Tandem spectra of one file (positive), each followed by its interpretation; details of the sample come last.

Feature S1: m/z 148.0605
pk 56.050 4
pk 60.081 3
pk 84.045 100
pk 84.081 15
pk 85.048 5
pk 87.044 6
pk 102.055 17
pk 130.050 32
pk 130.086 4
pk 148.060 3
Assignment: Neutral formula C5H9NO4 ([M+H]+); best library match glutamic acid, SMILES OC(=O)C(N)CCC(=O)O. (Carboxylic acids and derivatives). RT = 92 s.
Peak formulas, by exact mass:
m/z 56.050 C3H6N+ loss of C2H4O4
m/z 84.045 C4H6NO+ loss of CH2O2 + H2O
m/z 102.055 C4H8NO2+ loss of CH2O2
m/z 130.050 C5H8NO3+ loss of H2O
m/z 148.060 C5H10NO4+ (precursor)

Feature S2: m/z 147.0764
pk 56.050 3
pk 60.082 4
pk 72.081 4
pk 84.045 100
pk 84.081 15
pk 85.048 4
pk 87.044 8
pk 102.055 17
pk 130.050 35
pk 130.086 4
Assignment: Glutamine, C5H10N2O3, [M+H]+, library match (level 2). SMILES N=C(O)CCC(N)C(=O)O. RT = 94 s.
Peak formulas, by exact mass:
m/z 56.050 C3H6N+ loss of C2H5NO3
m/z 84.045 C4H6NO+ loss of CH5NO2
m/z 102.055 C4H8NO2+ loss of CH3NO
m/z 130.050 C5H8NO3+ loss of NH3

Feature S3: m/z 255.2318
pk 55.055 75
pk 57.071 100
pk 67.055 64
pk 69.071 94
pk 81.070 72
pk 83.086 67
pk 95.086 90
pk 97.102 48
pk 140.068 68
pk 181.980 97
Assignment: Composition C16H31O2+; not identified further. RT = 95 s.
Peak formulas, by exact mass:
m/z 55.055 C4H7+
m/z 57.071 C4H9+
m/z 67.055 C5H7+
m/z 69.071 C5H9+
m/z 81.070 C6H9+
m/z 83.086 C6H11+
m/z 95.086 C7H11+
m/z 97.102 C7H13+

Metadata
Source: Mus musculus
Mass spectrometer: Q Exactive
Study design: Untargeted LC-MS of mouse heart slices, examined for carnitine-related metabolites in positive mode. Slices were extracted with different solvent schemes, and vehicle and carnitine-treated slices plus blanks and pooled QC were run.
Latitude and longitude as deposited: 35.19 N, 97.44 W
Extract: methanol-water (1:1)
Method: C8 column, positive mode, Q Exactive
Material: heart slices
Title: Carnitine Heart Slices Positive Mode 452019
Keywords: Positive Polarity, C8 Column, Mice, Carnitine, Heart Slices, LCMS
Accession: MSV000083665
